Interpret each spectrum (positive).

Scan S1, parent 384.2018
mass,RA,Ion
145.1016,1603,
215.1674,1798,C15H21N+•
243.1385,2089,C16H19O2+ loss of C3H11NO5
257.1540,1766,C17H21O2+ loss of C2H9NO5
261.1496,1779,
271.1328,2396,C17H19O3+ loss of C2H11NO4
275.1299,1592,
285.1479,2769,C18H21O3+ loss of CH9NO4
289.1427,2400,C17H21O4+ loss of C2H9NO3
303.1586,5269,C18H23O4+ loss of CH7NO3
307.1533,2258,C17H23O5+ loss of C2H7NO2
313.1429,1674,C19H21O4+ loss of H9NO3
317.1375,2080,C18H21O5+ loss of CH9NO2
321.1693,3369,C18H25O5+ loss of CH5NO2
331.1535,5869,C19H23O5+ loss of 2 H2O + NH3
331.1904,2059,
335.1487,2202,C18H23O6+ loss of CH7NO
349.1266,1949,
349.1647,10000,C19H25O6+ loss of H2O + NH3
349.2018,2333,
367.1373,2136,
367.1751,6387,C19H27O7+ loss of NH3
Identity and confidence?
Ion C19H30NO7+, likely [M+NH4]+ of C19H26O7; structure open. It comes off at 6.4 min.

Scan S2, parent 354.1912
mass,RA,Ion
102.0551,1351,
119.0852,1222,C9H11+
140.1432,1294,
171.1171,1506,C13H15+ loss of C5H13NO6
227.1431,1229,C16H19O+ loss of C2H9NO5
231.1384,1320,C15H19O2+ loss of C3H9NO4
245.1536,2832,C16H21O2+ loss of C2H7NO4
255.1379,1456,C17H19O2+ loss of CH9NO4
259.1327,2106,C16H19O3+ loss of C2H9NO3
273.1483,4617,C17H21O3+ loss of CH7NO3
277.1427,1805,C16H21O4+ loss of C2H7NO2
287.1285,1416,C17H19O4+ loss of CH9NO2
291.1224,1443,C16H19O5+ loss of C2H9NO
291.1586,4961,C17H23O4+ loss of CH5NO2
301.1430,3948,C18H21O4+ loss of 2 H2O + NH3
301.1795,1755,
305.1380,1272,C17H21O5+ loss of CH7NO
319.1535,9858,C18H23O5+ loss of H2O + NH3
319.1902,2163,
337.1285,1213,
337.1643,10000,C18H25O6+ loss of NH3
354.1906,2524,C18H28NO6+ (precursor)
What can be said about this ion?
The ion is C18H28NO6+. It comes off at 6.4 min.

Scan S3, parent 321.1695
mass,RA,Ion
105.0699,1686,C8H9+
107.0854,1693,C8H11+
119.0853,1438,C9H11+
133.1013,1641,
145.1016,1632,
157.1013,1582,C12H13+ loss of C6H12O5
161.0957,1564,C11H13O+ loss of C7H12O4
171.1167,1962,C13H15+ loss of C5H10O5
173.0959,1823,C12H13O+ loss of C6H12O4
173.1325,1588,C13H17+ loss of C5H8O5
187.1114,1816,C13H15O+ loss of C5H10O4
199.1117,2338,C14H15O+ loss of C4H10O4
215.1429,1642,C15H19O+ loss of C3H6O4
229.1226,1621,C15H17O2+ loss of C3H8O3
243.1376,2344,C16H19O2+ loss of C2H6O3
257.1537,2678,C17H21O2+ loss of CH2O2 + H2O
261.1478,2271,C16H21O3+ loss of C2H4O2
275.1637,2168,C17H23O3+ loss of CH2O2
285.1480,2676,C18H21O3+ loss of 2 H2O
303.1233,1680,
303.1589,5586,C18H23O4+ loss of H2O
321.1693,10000,C18H25O5+ (precursor)
What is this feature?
The ion is C18H25O5+. Possibly an in-source product of S1. It comes off at 6.4 min.

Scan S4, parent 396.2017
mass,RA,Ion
119.0856,1310,C9H11+
149.0961,1309,C10H13O+
241.1219,1326,
255.1378,2009,C17H19O2+ loss of C3H11NO5
269.1531,1790,C18H21O2+ loss of C2H9NO5
271.1690,1393,C18H23O2+ loss of C2H7NO5
283.1327,2087,C18H19O3+ loss of C2H11NO4
287.1637,1877,C18H23O3+ loss of C2H7NO4
297.1484,2549,C19H21O3+ loss of CH9NO4
301.1432,3403,C18H21O4+ loss of C2H9NO3
315.1586,4863,C19H23O4+ loss of CH7NO3
319.1537,2185,C18H23O5+ loss of C2H7NO2
325.1432,1835,C20H21O4+ loss of H9NO3
329.1384,1692,C19H21O5+ loss of CH9NO2
333.1695,3381,C19H25O5+ loss of CH5NO2
343.1537,4915,C20H23O5+ loss of 2 H2O + NH3
343.1906,1854,
347.1487,2140,C19H23O6+ loss of CH7NO
361.1646,10000,C20H25O6+ loss of H2O + NH3
361.2020,1968,
379.1362,1909,
379.1761,9023,C20H27O7+ loss of NH3
Best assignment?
Ion C20H30NO7+, likely [M+NH4]+ of C20H26O7; structure open. It comes off at 6.4 min.

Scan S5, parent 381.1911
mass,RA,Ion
93.0697,5171,C7H9+
95.0855,4373,C7H11+
105.0702,5220,C8H9+
107.0854,4309,C8H11+
109.0646,3984,C7H9O+
119.0858,4099,C9H11+
133.1008,3943,
145.1012,4709,
151.0751,3806,C9H11O2+
157.1010,4070,C12H13+
171.1172,4138,C13H15+
173.0962,4304,C12H13O+
177.0907,4131,C11H13O2+
229.1225,3799,C15H17O2+ loss of C5H12O5
285.1473,5083,
303.1579,4714,
313.1442,3892,C19H21O4+ loss of CH8O3
345.1691,6948,C20H25O5+ loss of 2 H2O
346.1715,5615,
363.1800,9185,C20H27O6+ loss of H2O
364.1819,5317,
381.1886,10000,C20H29O7+ (precursor)
What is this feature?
Ion C20H29O7+, likely [M+H]+ of C20H28O7; structure open. It comes off at 6.4 min.

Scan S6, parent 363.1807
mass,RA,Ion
95.0491,1591,C6H7O+
95.0855,1912,C7H11+
107.0858,1891,C8H11+
109.0649,1953,C7H9O+
119.0855,2092,C9H11+
135.0801,1777,
145.1009,2122,
157.1008,1779,C12H13+
171.1163,1604,C13H15+ loss of C7H12O6
173.0963,1648,C12H13O+ loss of C8H14O5
225.1281,1794,C16H17O+ loss of C4H10O5
257.1529,2301,C17H21O2+ loss of C3H6O4
267.1381,1958,C18H19O2+ loss of C2H8O4
285.1481,2561,C18H21O3+ loss of C2H6O3
299.1638,3521,C19H23O3+ loss of CH2O2 + H2O
303.1588,2039,C18H23O4+ loss of C2H4O2
317.1747,2035,C19H25O4+ loss of CH2O2
327.1586,3271,C20H23O4+ loss of 2 H2O
331.1570,1770,
345.1704,5005,C20H25O5+ loss of H2O
346.2046,2102,
363.1817,10000,C20H27O6+ (precursor)
Identity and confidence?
The ion is C20H27O6+. It comes off at 6.5 min.

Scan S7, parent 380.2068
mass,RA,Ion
95.0491,620,C6H7O+
99.0439,592,C5H7O2+
119.0855,598,C9H11+
123.0438,715,C7H7O2+
141.0548,768,C7H9O3+
187.1120,627,C13H15O+ loss of C7H15NO5
205.1223,5757,C13H17O2+ loss of C7H13NO4
231.1004,679,
233.1172,1932,C14H17O3+ loss of C6H13NO3
247.1328,4026,C15H19O3+ loss of C5H11NO3
257.1539,709,C17H21O2+ loss of C3H9NO4
281.1534,1278,C19H21O2+ loss of CH9NO4
285.1478,1247,C18H21O3+ loss of C2H9NO3
299.1635,2668,C19H23O3+ loss of CH7NO3
303.1581,2264,C18H23O4+ loss of C2H7NO2
309.1478,1027,C20H21O3+ loss of H9NO3
317.1742,1279,C19H25O4+ loss of CH5NO2
327.1589,8750,C20H23O4+ loss of 2 H2O + NH3
345.1323,1067,
345.1696,10000,C20H25O5+ loss of H2O + NH3
363.1424,1254,
363.1812,6382,C20H27O6+ loss of NH3
Which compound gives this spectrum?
The ion is C20H30NO6+. It comes off at 6.5 min.

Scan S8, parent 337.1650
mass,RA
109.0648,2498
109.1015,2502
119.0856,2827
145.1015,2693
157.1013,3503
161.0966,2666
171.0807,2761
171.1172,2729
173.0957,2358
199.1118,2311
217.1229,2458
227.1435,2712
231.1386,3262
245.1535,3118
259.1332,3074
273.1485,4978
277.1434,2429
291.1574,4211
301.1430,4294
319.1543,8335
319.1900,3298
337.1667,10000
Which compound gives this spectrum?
No annotation. It comes off at 6.5 min.

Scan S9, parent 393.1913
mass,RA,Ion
95.0491,2396,C6H7O+
105.0699,2479,C8H9+
107.0856,3359,C8H11+
109.0649,2883,C7H9O+
119.0856,2717,C9H11+
123.0804,2615,C8H11O+
133.1013,2426,
135.0804,2864,
145.1015,2485,
157.1011,2642,C12H13+
159.1170,2620,C12H15+
171.1168,3179,C13H15+
199.1114,2705,C14H15O+ loss of C7H14O6
269.1538,2415,C18H21O2+ loss of C3H8O5
297.1483,3103,C19H21O3+ loss of C2H8O4
315.1587,2913,C19H23O4+ loss of C2H6O3
329.1748,3066,C20H25O4+ loss of CH2O2 + H2O
343.1544,2460,C20H23O5+ loss of CH6O2
357.1701,3750,C21H25O5+ loss of 2 H2O
361.1642,2913,C20H25O6+ loss of CH4O
375.1812,6172,C21H27O6+ loss of H2O
393.1922,10000,C21H29O7+ (precursor)
What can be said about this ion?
Ion C21H29O7+, likely [M+H]+ of C21H28O7; structure open. Class: Prenol lipids. It comes off at 6.5 min.

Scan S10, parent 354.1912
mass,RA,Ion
159.1170,1556,C12H15+ loss of C6H13NO6
171.1174,1268,C13H15+ loss of C5H13NO6
213.1273,1247,C15H17O+ loss of C3H11NO5
227.1431,1160,C16H19O+ loss of C2H9NO5
231.1382,1334,C15H19O2+ loss of C3H9NO4
241.1232,1134,C16H17O2+ loss of C2H11NO4
245.1535,2372,C16H21O2+ loss of C2H7NO4
255.1384,1211,C17H19O2+ loss of CH9NO4
259.1323,1608,C16H19O3+ loss of C2H9NO3
273.1483,4319,C17H21O3+ loss of CH7NO3
277.1436,1456,C16H21O4+ loss of C2H7NO2
291.1584,4934,C17H23O4+ loss of CH5NO2
301.1430,3616,C18H21O4+ loss of 2 H2O + NH3
301.1789,2162,
305.1369,1462,
319.1540,10000,C18H23O5+ loss of H2O + NH3
319.1903,4290,
322.2396,1509,
337.1273,1273,
337.1645,9404,C18H25O6+ loss of NH3
337.2004,1902,
354.1919,2349,C18H28NO6+ (precursor)
Which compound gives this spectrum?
Ion C18H28NO6+, likely [M+NH4]+ of C18H24O6; structure open. It comes off at 6.5 min.

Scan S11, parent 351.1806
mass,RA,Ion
95.0491,3215,C6H7O+
107.0854,3274,C8H11+
119.0855,2964,C9H11+
135.0804,2720,
145.1016,3232,
157.1013,3274,C12H13+ loss of C7H14O6
159.1169,3411,C12H15+ loss of C7H12O6
171.1170,2991,C13H15+ loss of C6H12O6
173.0961,2803,C12H13O+ loss of C7H14O5
175.1119,2812,C12H15O+ loss of C7H12O5
185.0963,2605,C13H13O+ loss of C6H14O5
199.1125,2671,C14H15O+ loss of C5H12O5
213.1277,3059,C15H17O+ loss of C4H10O5
227.1436,2642,C16H19O+ loss of C3H8O5
245.1547,2959,
269.1537,2751,C18H21O2+ loss of CH6O4
273.1488,2969,C17H21O3+ loss of C2H6O3
287.1645,5728,C18H23O3+ loss of CH2O2 + H2O
305.1741,2771,C18H25O4+ loss of CH2O2
315.1586,4963,C19H23O4+ loss of 2 H2O
333.1695,7197,C19H25O5+ loss of H2O
351.1807,10000,C19H27O6+ (precursor)
Which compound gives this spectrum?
Ion C19H27O6+, likely [M+H]+ of C19H26O6; structure open. It comes off at 6.6 min.

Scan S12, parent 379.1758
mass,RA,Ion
93.0700,2209,C7H9+
107.0856,2681,C8H11+
109.0650,3176,C7H9O+
121.1014,2079,
133.1013,2330,
145.1014,2268,
149.0963,2258,C10H13O+
157.1016,2124,C12H13+
163.0755,2144,C10H11O2+
173.0960,2144,C12H13O+
255.1391,2908,
269.1536,2279,C18H21O2+ loss of C2H6O5
283.1327,2708,C18H19O3+ loss of C2H8O4
297.1489,2683,C19H21O3+ loss of CH6O4
301.1439,2935,C18H21O4+ loss of C2H6O3
315.1594,4241,C19H23O4+ loss of CH2O2 + H2O
319.1545,2301,C18H23O5+ loss of C2H4O2
333.1696,2253,C19H25O5+ loss of CH2O2
343.1541,4053,C20H23O5+ loss of 2 H2O
361.1634,4912,C20H25O6+ loss of H2O
361.2063,2634,
379.1749,10000,C20H27O7+ (precursor)
What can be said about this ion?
Ion C20H27O7+, likely [M+H]+ of C20H26O7; structure open. It comes off at 6.6 min.

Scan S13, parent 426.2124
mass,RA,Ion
107.0857,2222,C8H11+
125.0600,1827,C7H9O2+
145.1015,1837,
227.1073,1879,C15H15O2+ loss of C6H17NO6
267.1378,2164,C18H19O2+ loss of C3H13NO6
285.1488,2408,C18H21O3+ loss of C3H11NO5
299.1638,2656,C19H23O3+ loss of C2H9NO5
313.1431,3093,C19H21O4+ loss of C2H11NO4
317.1396,1843,
327.1592,2920,C20H23O4+ loss of CH9NO4
331.1540,5117,C19H23O5+ loss of C2H9NO3
345.1699,5117,C20H25O5+ loss of CH7NO3
349.1635,2991,C19H25O6+ loss of C2H7NO2
355.1534,1877,C21H23O5+ loss of H9NO3
359.1488,2458,C20H23O6+ loss of CH9NO2
363.1800,2896,C20H27O6+ loss of CH5NO2
373.1628,5361,
373.2055,2708,
377.1600,2959,C20H25O7+ loss of CH7NO
391.1753,10000,C21H27O7+ loss of H2O + NH3
409.1888,5283,
426.2140,2607,C21H32NO8+ (precursor)
Which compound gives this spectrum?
Ion C21H32NO8+, likely [M+NH4]+ of C21H28O8; structure open. It comes off at 6.6 min.

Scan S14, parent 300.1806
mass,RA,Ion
97.0649,490,C6H9O+
107.0855,862,C8H11+ loss of C7H15NO5
111.0805,532,C7H11O+ loss of C8H15NO4
113.0597,782,C6H9O2+ loss of C9H17NO3
113.0961,932,C7H13O+ loss of C8H13NO4
123.0804,493,C8H11O+ loss of C7H15NO4
125.0962,492,C8H13O+ loss of C7H13NO4
153.0910,457,C9H13O2+ loss of C6H13NO3
155.1068,3416,C9H15O2+ loss of C6H11NO3
163.1118,436,C11H15O+ loss of C4H11NO4
165.0911,478,C10H13O2+ loss of C5H13NO3
181.0860,2190,C10H13O3+ loss of C5H13NO2
181.1222,981,C11H17O2+ loss of C4H9NO3
205.1225,643,C13H17O2+ loss of C2H9NO3
207.1017,852,C12H15O3+ loss of C3H11NO2
223.1331,3584,C13H19O3+ loss of C2H7NO2
225.1124,2393,C12H17O4+ loss of C3H9NO
247.1332,707,C15H19O3+ loss of 2 H2O + NH3
265.1434,3723,C15H21O4+ loss of H2O + NH3
283.1539,10000,C15H23O5+ loss of NH3
Identity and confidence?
Ion C15H26NO5+, likely [M+NH4]+ of C15H22O5; structure open. It comes off at 6.6 min.

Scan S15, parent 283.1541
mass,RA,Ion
107.0856,6050,C8H11+ loss of C7H12O5
111.0805,2666,C7H11O+ loss of C8H12O4
113.0597,4587,C6H9O2+ loss of C9H14O3
119.0856,2231,C9H11+ loss of C6H12O5
123.0804,2798,C8H11O+ loss of C7H12O4
125.0962,4915,C8H13O+ loss of C7H10O4
129.0545,2249,C6H9O3+ loss of C9H14O2
153.0912,2311,C9H13O2+ loss of C6H10O3
155.1068,3433,C9H15O2+ loss of C6H8O3
159.1170,2257,C12H15+ loss of C3H8O5
163.1119,2488,C11H15O+ loss of C4H8O4
181.0861,10000,C10H13O3+ loss of C5H10O2
181.1220,3599,C11H17O2+ loss of C4H6O3
205.1228,3809,C13H17O2+ loss of C2H6O3
207.1018,3000,C12H15O3+ loss of C3H8O2
219.1382,2162,C14H19O2+ loss of CH2O2 + H2O
223.1328,8159,C13H19O3+ loss of C2H4O2
225.1125,3809,C12H17O4+ loss of C3H6O
247.1328,2681,C15H19O3+ loss of 2 H2O
265.1436,6113,C15H21O4+ loss of H2O
265.1797,2678,
283.1506,3906,C15H23O5+ (precursor)
Annotation?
The ion is C15H23O5+. It comes off at 6.6 min.

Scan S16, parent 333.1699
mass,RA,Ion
81.0701,1498,C6H9+
107.0857,2080,C8H11+
109.1013,1599,C8H13+
119.0858,1553,C9H11+
121.1012,1600,
135.0804,1584,
145.1014,1750,
147.0806,1593,C10H11O+ loss of C9H14O4
159.0807,1698,C11H11O+ loss of C8H14O4
159.1171,1742,C12H15+ loss of C7H10O5
171.1169,1538,C13H15+ loss of C6H10O5
173.0965,1621,C12H13O+ loss of C7H12O4
213.1275,1846,C15H17O+ loss of C4H8O4
227.1427,1940,C16H19O+ loss of C3H6O4
255.1368,1765,
269.1533,2488,C18H21O2+ loss of CH2O2 + H2O
273.1487,1639,C17H21O3+ loss of C2H4O2
287.1641,3083,C18H23O3+ loss of CH2O2
297.1490,2184,C19H21O3+ loss of 2 H2O
315.1588,3674,C19H23O4+ loss of H2O
315.1956,1862,
333.1695,10000,C19H25O5+ (precursor)
Annotation?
The ion is C19H25O5+. It comes off at 6.6 min.

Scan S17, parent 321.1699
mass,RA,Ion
93.0698,1687,C7H9+
107.0857,1628,C8H11+
119.0857,1854,C9H11+
133.1012,1733,
143.0857,1809,C11H11+ loss of C7H14O5
145.1012,2847,
157.1011,1525,C12H13+ loss of C6H12O5
159.1167,1521,C12H15+ loss of C6H10O5
161.0964,2532,C11H13O+ loss of C7H12O4
171.1168,2917,C13H15+ loss of C5H10O5
187.1118,1909,C13H15O+ loss of C5H10O4
189.1276,2151,C13H17O+ loss of C5H8O4
229.1226,1492,C15H17O2+ loss of C3H8O3
233.1175,1733,C14H17O3+ loss of C4H8O2
243.1379,2194,C16H19O2+ loss of C2H6O3
257.1534,3340,C17H21O2+ loss of CH2O2 + H2O
259.1692,1499,C17H23O2+ loss of CH2O3
261.1491,1620,C16H21O3+ loss of C2H4O2
275.1638,2406,C17H23O3+ loss of CH2O2
285.1487,3093,C18H21O3+ loss of 2 H2O
303.1588,5054,C18H23O4+ loss of H2O
321.1699,10000,C18H25O5+ (precursor)
What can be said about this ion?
Ion C18H25O5+, likely [M+H]+ of C18H24O5; structure open. It comes off at 6.6 min.

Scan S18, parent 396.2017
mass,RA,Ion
107.0856,1683,C8H11+
119.0855,1525,C9H11+
171.1169,1720,C13H15+
255.1388,1967,C17H19O2+ loss of C3H11NO5
269.1537,2393,C18H21O2+ loss of C2H9NO5
271.1698,1976,C18H23O2+ loss of C2H7NO5
273.1482,1840,C17H21O3+ loss of C3H9NO4
283.1326,2369,C18H19O3+ loss of C2H11NO4
287.1639,1912,C18H23O3+ loss of C2H7NO4
297.1483,2227,C19H21O3+ loss of CH9NO4
301.1432,3691,C18H21O4+ loss of C2H9NO3
315.1587,4680,C19H23O4+ loss of CH7NO3
319.1539,2045,C18H23O5+ loss of C2H7NO2
333.1699,4929,C19H25O5+ loss of CH5NO2
343.1540,3696,C20H23O5+ loss of 2 H2O + NH3
343.1909,1685,
347.1494,8037,C19H23O6+ loss of CH7NO
361.1650,10000,C20H25O6+ loss of H2O + NH3
361.2023,1936,
379.1367,1650,
379.1753,9731,C20H27O7+ loss of NH3
396.1987,3364,C20H30NO7+ (precursor)
Best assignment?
Ion C20H30NO7+, likely [M+NH4]+ of C20H26O7; structure open. It comes off at 6.7 min.

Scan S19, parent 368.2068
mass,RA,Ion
119.0855,1626,C9H11+
177.0919,1865,C11H13O2+ loss of C8H17NO4
185.1327,1511,C14H17+ loss of C5H13NO6
227.1433,1847,C16H19O+ loss of C3H11NO5
245.1539,2101,C16H21O2+ loss of C3H9NO4
255.1398,1606,
259.1338,1785,C16H19O3+ loss of C3H11NO3
259.1685,1749,C17H23O2+ loss of C2H7NO4
269.1534,1935,C18H21O2+ loss of CH9NO4
273.1485,2983,C17H21O3+ loss of C2H9NO3
287.1637,4226,C18H23O3+ loss of CH7NO3
291.1588,1893,C17H23O4+ loss of C2H7NO2
301.1433,1503,C18H21O4+ loss of CH9NO2
305.1380,3201,C17H21O5+ loss of C2H9NO
305.1747,3496,C18H25O4+ loss of CH5NO2
315.1584,4656,C19H23O4+ loss of 2 H2O + NH3
315.1957,1771,
319.1546,1704,C18H23O5+ loss of CH7NO
333.1323,3333,
333.1695,10000,C19H25O5+ loss of H2O + NH3
351.1430,4839,
351.1806,8804,C19H27O6+ loss of NH3
Annotation?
Ion C19H30NO6+, likely [M+NH4]+ of C19H26O6; structure open. It comes off at 6.7 min.

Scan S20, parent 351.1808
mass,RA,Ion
95.0492,2900,C6H7O+
107.0857,2551,C8H11+
109.0649,2266,C7H9O+
119.0857,2522,C9H11+
123.0804,2025,C8H11O+
133.1012,2065,
145.1013,2507,
149.0965,2268,C10H13O+
157.1010,2318,C12H13+ loss of C7H14O6
159.1170,2285,C12H15+ loss of C7H12O6
161.0960,2384,C11H13O+ loss of C8H14O5
175.1117,2026,C12H15O+ loss of C7H12O5
185.1325,2417,C14H17+ loss of C5H10O6
245.1535,2129,C16H21O2+ loss of C3H6O4
259.1324,2032,C16H19O3+ loss of C3H8O3
269.1537,2769,C18H21O2+ loss of CH6O4
273.1486,2791,C17H21O3+ loss of C2H6O3
287.1641,4016,C18H23O3+ loss of CH2O2 + H2O
305.1747,2776,C18H25O4+ loss of CH2O2
315.1585,4199,C19H23O4+ loss of 2 H2O
333.1697,5444,C19H25O5+ loss of H2O
351.1815,10000,C19H27O6+ (precursor)
What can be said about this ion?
The ion is C19H27O6+. It comes off at 6.7 min.

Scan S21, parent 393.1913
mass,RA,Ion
105.0699,1918,C8H9+
107.0857,2065,C8H11+
109.0649,2042,C7H9O+
109.1013,1803,C8H13+
119.0857,2708,C9H11+
133.1013,2239,
145.1012,1760,
159.1170,1788,C12H15+
161.0961,1876,C11H13O+
171.1167,2417,C13H15+
215.1072,1942,C14H15O2+ loss of C7H14O5
241.1225,1880,C16H17O2+ loss of C5H12O5
255.1381,1836,C17H19O2+ loss of C4H10O5
287.1640,1998,C18H23O3+ loss of C3H6O4
297.1481,1870,C19H21O3+ loss of C2H8O4
311.1637,2267,C20H23O3+ loss of CH6O4
315.1595,2544,C19H23O4+ loss of C2H6O3
329.1740,3174,C20H25O4+ loss of CH2O2 + H2O
333.1707,2820,C19H25O5+ loss of C2H4O2
357.1700,3372,C21H25O5+ loss of 2 H2O
375.1806,5078,C21H27O6+ loss of H2O
393.1910,10000,C21H29O7+ (precursor)
What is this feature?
The ion is C21H29O7+. It comes off at 6.7 min.

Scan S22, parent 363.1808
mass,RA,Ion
93.0700,1565,C7H9+
95.0855,1793,C7H11+
105.0700,1605,C8H9+
109.0648,1791,C7H9O+
119.0856,1902,C9H11+
157.1014,1934,C12H13+
159.1171,1617,C12H15+
161.0963,1630,C11H13O+
171.1165,1779,C13H15+ loss of C7H12O6
183.1170,1707,C14H15+ loss of C6H12O6
239.1435,1722,C17H19O+ loss of C3H8O5
243.1386,1650,C16H19O2+ loss of C4H8O4
257.1542,2400,C17H21O2+ loss of C3H6O4
271.1674,1747,
281.1536,1758,C19H21O2+ loss of CH6O4
285.1487,2495,C18H21O3+ loss of C2H6O3
299.1638,3599,C19H23O3+ loss of CH2O2 + H2O
317.1751,2261,C19H25O4+ loss of CH2O2
327.1593,2793,C20H23O4+ loss of 2 H2O
331.1572,1692,
345.1703,5869,C20H25O5+ loss of H2O
363.1802,10000,C20H27O6+ (precursor)
Annotation?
The ion is C20H27O6+. It comes off at 6.7 min.

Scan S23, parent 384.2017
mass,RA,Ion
95.0490,1388,C6H7O+
95.0855,1364,C7H11+
159.1174,1519,C12H15+
215.1071,1428,
229.1234,1941,
243.1379,2705,C16H19O2+ loss of C3H11NO5
257.1534,1691,C17H21O2+ loss of C2H9NO5
261.1461,1827,
271.1334,1777,C17H19O3+ loss of C2H11NO4
275.1639,2103,C17H23O3+ loss of C2H7NO4
285.1483,2515,C18H21O3+ loss of CH9NO4
289.1433,2566,C17H21O4+ loss of C2H9NO3
303.1589,4851,C18H23O4+ loss of CH7NO3
307.1538,2600,C17H23O5+ loss of C2H7NO2
317.1381,2133,C18H21O5+ loss of CH9NO2
321.1699,3132,C18H25O5+ loss of CH5NO2
331.1537,4751,C19H23O5+ loss of 2 H2O + NH3
331.1898,2252,
335.1494,3120,C18H23O6+ loss of CH7NO
349.1645,10000,C19H25O6+ loss of H2O + NH3
349.2021,1863,
367.1755,6152,C19H27O7+ loss of NH3
Best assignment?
Ion C19H30NO7+, likely [M+NH4]+ of C19H26O7; structure open. It comes off at 6.7 min.

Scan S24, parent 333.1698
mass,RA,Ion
107.0855,2068,C8H11+
119.0859,2142,C9H11+
131.0857,2000,C10H11+
147.0804,2394,C10H11O+ loss of C9H14O4
159.1168,2524,C12H15+ loss of C7H10O5
161.0600,3235,C10H9O2+ loss of C9H16O3
171.1171,2491,C13H15+ loss of C6H10O5
185.1332,2053,C14H17+ loss of C5H8O5
187.1122,2500,C13H15O+ loss of C6H10O4
199.1117,2238,C14H15O+ loss of C5H10O4
213.1276,2517,C15H17O+ loss of C4H8O4
227.1427,2305,C16H19O+ loss of C3H6O4
241.1216,2335,C16H17O2+ loss of C3H8O3
255.1378,2252,C17H19O2+ loss of C2H6O3
259.1331,5581,C16H19O3+ loss of C3H6O2
269.1537,2886,C18H21O2+ loss of CH2O2 + H2O
273.1487,2781,C17H21O3+ loss of C2H4O2
287.1645,3369,C18H23O3+ loss of CH2O2
297.1484,2563,C19H21O3+ loss of 2 H2O
315.1590,5088,C19H23O4+ loss of H2O
315.1962,3540,
333.1696,10000,C19H25O5+ (precursor)
Annotation?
The ion is C19H25O5+. It comes off at 6.7 min.

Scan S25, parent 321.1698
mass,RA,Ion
93.0700,2157,C7H9+
107.0857,2502,C8H11+
119.0856,2362,C9H11+
133.1012,2454,
145.1012,2983,
157.1014,2190,C12H13+ loss of C6H12O5
171.1171,2502,C13H15+ loss of C5H10O5
173.1325,2185,C13H17+ loss of C5H8O5
175.1116,2240,C12H15O+ loss of C6H10O4
201.1276,2913,C14H17O+ loss of C4H8O4
215.1436,2440,C15H19O+ loss of C3H6O4
229.1216,2583,C15H17O2+ loss of C3H8O3
243.1384,4348,C16H19O2+ loss of C2H6O3
245.1169,2246,C15H17O3+ loss of C3H8O2
257.1537,3599,C17H21O2+ loss of CH2O2 + H2O
261.1489,3181,C16H21O3+ loss of C2H4O2
275.1645,4062,C17H23O3+ loss of CH2O2
279.1339,6094,
285.1490,3081,C18H21O3+ loss of 2 H2O
303.1309,3484,
303.1600,6128,C18H23O4+ loss of H2O
321.1706,10000,C18H25O5+ (precursor)
What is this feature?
The ion is C18H25O5+. It comes off at 6.7 min.

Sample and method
Source given for the study: environmental samples
Acquired on: Q Exactive
Material: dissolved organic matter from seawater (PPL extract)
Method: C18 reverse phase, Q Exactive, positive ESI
Extract: solid phase extraction (PPL), methanol
Data set: Lab ETNP 2017 and 2018
Keywords: DOM, marine metabolomes
